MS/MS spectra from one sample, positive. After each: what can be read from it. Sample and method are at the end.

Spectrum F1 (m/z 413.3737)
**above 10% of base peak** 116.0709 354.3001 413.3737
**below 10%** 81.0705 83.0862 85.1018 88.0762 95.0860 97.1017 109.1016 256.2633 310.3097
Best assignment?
Composition C24H49N2O3+; not identified further. Class: Carboxylic acids and derivatives. Elutes at 4.9 min.
Structure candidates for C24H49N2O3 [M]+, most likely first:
- 0.45 [1-carboxy-2-(hexadecanoylamino)butyl]-trimethylazanium, CCCCCCCCCCCCCCCC(=O)NC(CC)C(C(=O)O)[N+](C)(C)C
- 0.03 CCCCCCCCCCCCCCCC(=O)NCCCC(C(=O)O)[N+](C)(C)C (in silico)
- 0.52 none of these
Peak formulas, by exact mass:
- 88.0762 C4H10NO+
- 95.0860 C7H11+
- 116.0709 C5H10NO2+
- 256.2633 C16H34NO+
- 354.3001 C21H40NO3+ loss of C3H9N
- 413.3737 C24H49N2O3+ precursor

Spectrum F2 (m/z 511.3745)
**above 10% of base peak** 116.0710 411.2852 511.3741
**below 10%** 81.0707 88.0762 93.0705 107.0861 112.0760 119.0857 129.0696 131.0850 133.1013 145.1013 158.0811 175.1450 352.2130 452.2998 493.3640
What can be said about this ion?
Ion formula probably C28H51N2O6+. Elutes at 4.9 min.
Peak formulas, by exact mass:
- 81.0707 C6H9+
- 88.0762 C4H10NO+
- 93.0705 C7H9+
- 107.0861 C8H11+
- 112.0760 C6H10NO+
- 116.0710 C5H10NO2+
- 119.0857 C9H11+
- 129.0696 C10H9+
- 131.0850 C10H11+
- 133.1013 C10H13+
- 145.1013 C11H13+
- 158.0811 C7H12NO3+
- 175.1450 C8H19N2O2+
- 352.2130 C19H30NO5+
- 411.2852 C22H39N2O5+
- 452.2998 C25H42NO6+ loss of C3H9N
- 493.3640 C28H49N2O5+ loss of H2O
- 511.3741 C28H51N2O6+ precursor

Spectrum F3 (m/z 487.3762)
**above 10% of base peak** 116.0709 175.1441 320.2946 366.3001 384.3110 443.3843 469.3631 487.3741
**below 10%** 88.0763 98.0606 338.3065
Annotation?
Composition C26H51N2O6+; not identified further. Class: Carboxylic acids and derivatives. Elutes at 5.0 min.
Peak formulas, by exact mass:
- 88.0763 C4H10NO+
- 116.0709 C5H10NO2+
- 175.1441 C8H19N2O2+
- 320.2946 C21H38NO+
- 366.3001 C22H40NO3+
- 384.3110 C22H42NO4+
- 443.3843 C25H51N2O4+ loss of CO2
- 469.3631 C26H49N2O5+ loss of H2O
- 487.3741 C26H51N2O6+ precursor

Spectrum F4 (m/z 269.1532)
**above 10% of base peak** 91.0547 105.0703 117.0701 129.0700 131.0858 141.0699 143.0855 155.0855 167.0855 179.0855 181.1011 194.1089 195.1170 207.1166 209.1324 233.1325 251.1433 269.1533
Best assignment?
Composition C18H21O2+; not identified further. Elutes at 5.0 min.
Peak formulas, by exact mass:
- 91.0547 C7H7+
- 105.0703 C8H9+
- 117.0701 C9H9+
- 129.0700 C10H9+
- 131.0858 C10H11+
- 141.0699 C11H9+
- 143.0855 C11H11+
- 155.0855 C12H11+
- 167.0855 C13H11+
- 179.0855 C14H11+ loss of C4H10O2
- 181.1011 C14H13+ loss of C4H8O2
- 194.1089 C15H14+•
- 195.1170 C15H15+ loss of C3H6O2
- 207.1166 C16H15+ loss of C2H6O2
- 209.1324 C16H17+ loss of C2H4O2
- 233.1325 C18H17+ loss of 2 H2O
- 251.1433 C18H19O+ loss of H2O
- 269.1533 C18H21O2+ precursor

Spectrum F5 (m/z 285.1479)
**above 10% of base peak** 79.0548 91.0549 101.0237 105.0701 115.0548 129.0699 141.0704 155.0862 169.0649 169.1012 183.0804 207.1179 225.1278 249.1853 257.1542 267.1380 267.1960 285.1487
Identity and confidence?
Composition C18H21O3+; not identified further. Elutes at 5.0 min.
Peak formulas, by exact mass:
- 79.0548 C6H7+
- 91.0549 C7H7+
- 101.0237 C4H5O3+
- 105.0701 C8H9+
- 115.0548 C9H7+
- 129.0699 C10H9+
- 141.0704 C11H9+
- 155.0862 C12H11+
- 169.0649 C12H9O+
- 169.1012 C13H13+
- 183.0804 C13H11O+
- 207.1179 C16H15+ loss of C2H6O3
- 225.1278 C16H17O+ loss of C2H4O2
- 257.1542 C17H21O2+ loss of CO
- 267.1380 C18H19O2+ loss of H2O
- 285.1487 C18H21O3+ precursor

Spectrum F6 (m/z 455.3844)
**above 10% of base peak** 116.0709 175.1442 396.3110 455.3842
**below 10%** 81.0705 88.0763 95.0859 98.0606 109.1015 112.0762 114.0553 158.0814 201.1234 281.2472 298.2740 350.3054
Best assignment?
Composition C26H51N2O4+; not identified further. Class: Carboxylic acids and derivatives. Elutes at 5.1 min.
Peak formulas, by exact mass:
- 88.0763 C4H10NO+
- 112.0762 C6H10NO+
- 114.0553 C5H8NO2+
- 116.0709 C5H10NO2+
- 158.0814 C7H12NO3+
- 175.1442 C8H19N2O2+
- 201.1234 C9H17N2O3+
- 281.2472 C18H33O2+
- 298.2740 C18H36NO2+
- 350.3054 C22H40NO2+
- 396.3110 C23H42NO4+ loss of C3H9N
- 455.3842 C26H51N2O4+ precursor

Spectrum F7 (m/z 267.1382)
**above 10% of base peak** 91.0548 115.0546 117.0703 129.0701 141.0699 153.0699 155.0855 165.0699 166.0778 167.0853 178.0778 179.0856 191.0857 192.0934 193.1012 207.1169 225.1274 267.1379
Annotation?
Composition C18H19O2+; not identified further. Elutes at 5.1 min.
Peak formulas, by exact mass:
- 91.0548 C7H7+
- 115.0546 C9H7+
- 117.0703 C9H9+
- 129.0701 C10H9+
- 141.0699 C11H9+
- 153.0699 C12H9+
- 155.0855 C12H11+
- 165.0699 C13H9+
- 166.0778 C13H10+•
- 167.0853 C13H11+
- 178.0778 C14H10+•
- 179.0856 C14H11+ loss of C4H8O2
- 191.0857 C15H11+ loss of C3H8O2
- 192.0934 C15H12+•
- 193.1012 C15H13+ loss of C3H6O2
- 207.1169 C16H15+ loss of C2H4O2
- 225.1274 C16H17O+ loss of C2H2O
- 267.1379 C18H19O2+ precursor

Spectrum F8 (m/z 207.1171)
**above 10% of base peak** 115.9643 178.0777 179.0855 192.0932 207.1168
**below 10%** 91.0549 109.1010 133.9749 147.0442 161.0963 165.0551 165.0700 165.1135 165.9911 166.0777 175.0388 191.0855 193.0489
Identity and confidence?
Composition C16H15+; not identified further. Elutes at 5.2 min.
Peak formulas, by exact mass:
- 91.0549 C7H7+
- 165.0700 C13H9+ loss of C3H6
- 178.0777 C14H10+•
- 179.0855 C14H11+ loss of C2H4
- 191.0855 C15H11+ loss of CH4
- 192.0932 C15H12+•
- 207.1168 C16H15+ precursor

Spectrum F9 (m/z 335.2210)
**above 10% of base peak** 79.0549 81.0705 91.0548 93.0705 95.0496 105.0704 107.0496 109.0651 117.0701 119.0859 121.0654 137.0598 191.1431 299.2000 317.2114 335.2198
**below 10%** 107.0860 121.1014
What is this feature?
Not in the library, but it fragments like 8-[3-oxo-2-[(E)-pent-2-enyl]cyclopenten-1-yl]octanoic acid (CCC=CCC1=C(CCCCCCCC(=O)O)CCC1=O) offset by +42.0106 = +C2H2O. That gives C20H30O4 ([M+H]+). The scaffold is a hypothesis. Elutes at 5.2 min.
Peak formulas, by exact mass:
- 79.0549 C6H7+
- 81.0705 C6H9+
- 91.0548 C7H7+
- 93.0705 C7H9+
- 95.0496 C6H7O+
- 105.0704 C8H9+
- 107.0496 C7H7O+
- 107.0860 C8H11+
- 109.0651 C7H9O+
- 117.0701 C9H9+
- 119.0859 C9H11+
- 121.0654 C8H9O+
- 121.1014 C9H13+
- 137.0598 C8H9O2+
- 191.1431 C13H19O+
- 299.2000 C20H27O2+ loss of 2 H2O
- 317.2114 C20H29O3+ loss of H2O
- 335.2198 C20H31O4+ precursor

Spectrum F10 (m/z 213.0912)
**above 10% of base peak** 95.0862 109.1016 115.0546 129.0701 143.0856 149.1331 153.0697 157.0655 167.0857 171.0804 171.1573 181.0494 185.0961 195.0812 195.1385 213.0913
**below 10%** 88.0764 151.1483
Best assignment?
Composition C14H13O2+; not identified further. Elutes at 5.2 min.
Peak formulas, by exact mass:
- 115.0546 C9H7+ loss of C5H6O2
- 129.0701 C10H9+ loss of C4H4O2
- 143.0856 C11H11+ loss of C3H2O2
- 153.0697 C12H9+ loss of C2H4O2
- 157.0655 C11H9O+ loss of C3H4O
- 167.0857 C13H11+ loss of CH2O2
- 171.0804 C12H11O+ loss of C2H2O
- 185.0961 C13H13O+ loss of CO
- 195.0812 C14H11O+ loss of H2O
- 213.0913 C14H13O2+ precursor

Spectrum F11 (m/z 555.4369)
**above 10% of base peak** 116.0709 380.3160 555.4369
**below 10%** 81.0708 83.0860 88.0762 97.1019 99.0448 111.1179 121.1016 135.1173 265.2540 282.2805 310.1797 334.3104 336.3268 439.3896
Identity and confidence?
Composition C31H59N2O6+; not identified further. Class: Carboxylic acids and derivatives. Elutes at 5.3 min.
Peak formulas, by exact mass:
- 83.0860 C6H11+
- 97.1019 C7H13+
- 116.0709 C5H10NO2+
- 135.1173 C10H15+
- 265.2540 C18H33O+
- 282.2805 C18H36NO+
- 380.3160 C23H42NO3+
- 439.3896 C26H51N2O3+
- 555.4369 C31H59N2O6+ precursor

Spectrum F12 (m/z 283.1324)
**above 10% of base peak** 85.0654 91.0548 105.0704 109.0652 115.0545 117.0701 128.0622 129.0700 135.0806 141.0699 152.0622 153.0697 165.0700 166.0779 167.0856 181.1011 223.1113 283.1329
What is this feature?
Level 3: related to the [M+H]+ ion of trenbolone acetate, CC(=O)OC1CCC2C3CCC4=CC(=O)CCC4=C3C=CC12C, with -C2H6 (-30.0470 Da). Likely C18H18O3, observed as [M+H]+. The formula is firmer than the structure. Elutes at 5.3 min.
Peak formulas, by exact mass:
- 91.0548 C7H7+
- 105.0704 C8H9+
- 115.0545 C9H7+
- 117.0701 C9H9+
- 128.0622 C10H8+•
- 129.0700 C10H9+
- 141.0699 C11H9+
- 152.0622 C12H8+•
- 153.0697 C12H9+
- 165.0700 C13H9+
- 166.0779 C13H10+•
- 167.0856 C13H11+
- 181.1011 C14H13+
- 223.1113 C16H15O+ loss of C2H4O2
- 283.1329 C18H19O3+ precursor

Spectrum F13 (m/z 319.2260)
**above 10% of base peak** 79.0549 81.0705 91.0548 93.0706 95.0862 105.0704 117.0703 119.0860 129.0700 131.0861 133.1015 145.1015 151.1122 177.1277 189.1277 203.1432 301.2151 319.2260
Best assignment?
Composition C20H31O3+; not identified further. Elutes at 5.3 min.
Peak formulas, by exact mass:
- 79.0549 C6H7+
- 81.0705 C6H9+
- 91.0548 C7H7+
- 93.0706 C7H9+
- 95.0862 C7H11+
- 105.0704 C8H9+
- 117.0703 C9H9+
- 119.0860 C9H11+
- 129.0700 C10H9+
- 131.0861 C10H11+
- 133.1015 C10H13+
- 145.1015 C11H13+
- 151.1122 C10H15O+
- 177.1277 C12H17O+
- 189.1277 C13H17O+
- 203.1432 C14H19O+
- 319.2260 C20H31O3+ precursor

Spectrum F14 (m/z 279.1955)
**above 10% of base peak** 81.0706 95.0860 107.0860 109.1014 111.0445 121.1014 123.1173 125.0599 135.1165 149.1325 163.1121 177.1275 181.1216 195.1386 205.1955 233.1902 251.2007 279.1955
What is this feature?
Composition C17H27O3+; not identified further. Elutes at 5.4 min.
Peak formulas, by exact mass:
- 81.0706 C6H9+
- 95.0860 C7H11+
- 107.0860 C8H11+
- 109.1014 C8H13+
- 111.0445 C6H7O2+
- 121.1014 C9H13+
- 123.1173 C9H15+
- 125.0599 C7H9O2+
- 135.1165 C10H15+
- 149.1325 C11H17+
- 163.1121 C11H15O+
- 177.1275 C12H17O+
- 195.1386 C12H19O2+ loss of C5H8O
- 205.1955 C15H25+ loss of C2H2O3
- 233.1902 C16H25O+ loss of CH2O2
- 251.2007 C16H27O2+ loss of CO
- 279.1955 C17H27O3+ precursor

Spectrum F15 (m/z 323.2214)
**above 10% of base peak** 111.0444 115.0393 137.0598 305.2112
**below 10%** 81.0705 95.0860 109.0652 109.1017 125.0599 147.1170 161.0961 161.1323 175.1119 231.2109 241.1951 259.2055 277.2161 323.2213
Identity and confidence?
Likely formula C19H30O4 ([M+H]+, ion C19H31O4+). Elutes at 5.4 min.
Peak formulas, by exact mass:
- 81.0705 C6H9+
- 95.0860 C7H11+
- 109.0652 C7H9O+
- 109.1017 C8H13+
- 111.0444 C6H7O2+
- 115.0393 C5H7O3+
- 125.0599 C7H9O2+
- 137.0598 C8H9O2+
- 147.1170 C11H15+
- 161.0961 C11H13O+
- 161.1323 C12H17+
- 175.1119 C12H15O+
- 231.2109 C17H27+ loss of C2H4O4
- 241.1951 C18H25+ loss of CH6O4
- 259.2055 C18H27O+ loss of CH2O2 + H2O
- 277.2161 C18H29O2+ loss of CH2O2
- 305.2112 C19H29O3+ loss of H2O
- 323.2213 C19H31O4+ precursor

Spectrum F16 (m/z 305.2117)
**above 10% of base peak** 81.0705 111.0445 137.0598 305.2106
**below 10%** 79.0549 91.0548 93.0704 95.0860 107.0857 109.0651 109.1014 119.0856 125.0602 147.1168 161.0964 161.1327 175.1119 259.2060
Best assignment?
Composition C19H29O3+; not identified further. May be an in-source fragment of F15. Elutes at 5.4 min.
Peak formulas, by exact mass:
- 81.0705 C6H9+
- 91.0548 C7H7+
- 95.0860 C7H11+
- 107.0857 C8H11+
- 109.0651 C7H9O+
- 109.1014 C8H13+
- 111.0445 C6H7O2+
- 119.0856 C9H11+
- 125.0602 C7H9O2+
- 137.0598 C8H9O2+
- 147.1168 C11H15+
- 161.0964 C11H13O+
- 161.1327 C12H17+
- 175.1119 C12H15O+
- 259.2060 C18H27O+ loss of CH2O2
- 305.2106 C19H29O3+ precursor

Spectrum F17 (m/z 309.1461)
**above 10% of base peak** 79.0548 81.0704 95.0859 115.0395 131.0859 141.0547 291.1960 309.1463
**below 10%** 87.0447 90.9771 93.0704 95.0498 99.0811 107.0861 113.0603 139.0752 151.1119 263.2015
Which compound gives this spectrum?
Composition C18H22NaO3+; not identified further. Another ion of the same compound would help confirm this. Elutes at 5.4 min.
Peak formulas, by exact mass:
- 79.0548 C6H7+
- 81.0704 C6H9+
- 87.0447 C4H7O2+
- 93.0704 C7H9+
- 95.0498 C6H7O+
- 95.0859 C7H11+
- 99.0811 C6H11O+
- 107.0861 C8H11+
- 113.0603 C6H9O2+
- 115.0395 C5H7O3+
- 131.0859 C10H11+
- 139.0752 C8H11O2+
- 141.0547 C7H9O3+
- 151.1119 C10H15O+
- 309.1463 C18H22NaO3+ precursor

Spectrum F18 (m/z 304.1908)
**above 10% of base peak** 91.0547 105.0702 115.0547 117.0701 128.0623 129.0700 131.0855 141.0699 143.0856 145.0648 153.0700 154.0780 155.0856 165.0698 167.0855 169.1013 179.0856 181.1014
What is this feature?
Likely formula C18H22O3 ([M+NH4]+, ion C18H26NO3+). Elutes at 5.5 min.
Peak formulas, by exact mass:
- 91.0547 C7H7+
- 105.0702 C8H9+
- 115.0547 C9H7+
- 117.0701 C9H9+
- 128.0623 C10H8+•
- 129.0700 C10H9+
- 131.0855 C10H11+
- 141.0699 C11H9+
- 143.0856 C11H11+
- 145.0648 C10H9O+
- 153.0700 C12H9+
- 154.0780 C12H10+•
- 155.0856 C12H11+
- 165.0698 C13H9+
- 167.0855 C13H11+
- 169.1013 C13H13+

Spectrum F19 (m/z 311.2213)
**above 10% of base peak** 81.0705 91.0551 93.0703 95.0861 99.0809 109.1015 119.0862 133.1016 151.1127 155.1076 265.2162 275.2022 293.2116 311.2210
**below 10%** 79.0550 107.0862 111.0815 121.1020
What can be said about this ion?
Composition C18H31O4+; not identified further. Elutes at 5.5 min.
Peak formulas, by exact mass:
- 79.0550 C6H7+
- 81.0705 C6H9+
- 91.0551 C7H7+
- 93.0703 C7H9+
- 95.0861 C7H11+
- 99.0809 C6H11O+
- 107.0862 C8H11+
- 109.1015 C8H13+
- 111.0815 C7H11O+
- 119.0862 C9H11+
- 121.1020 C9H13+
- 133.1016 C10H13+
- 151.1127 C10H15O+
- 155.1076 C9H15O2+
- 265.2162 C17H29O2+ loss of CH2O2
- 275.2022 C18H27O2+ loss of 2 H2O
- 293.2116 C18H29O3+ loss of H2O
- 311.2210 C18H31O4+ precursor

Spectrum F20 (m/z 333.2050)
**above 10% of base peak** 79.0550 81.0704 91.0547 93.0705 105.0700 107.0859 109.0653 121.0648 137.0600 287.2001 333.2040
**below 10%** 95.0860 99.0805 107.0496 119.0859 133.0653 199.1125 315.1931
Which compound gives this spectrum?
Unassigned. Elutes at 5.5 min.

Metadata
Sample origin: Stachytarpheta cayennensis
Mass spectrometer: Q Exactive
Run details: method: C18 reverse phase, positive mode, Q Exactive; material: plant; latitude and longitude as deposited: 21.64 N, 158.07 W; extract: methanol-water (4:1)
Study: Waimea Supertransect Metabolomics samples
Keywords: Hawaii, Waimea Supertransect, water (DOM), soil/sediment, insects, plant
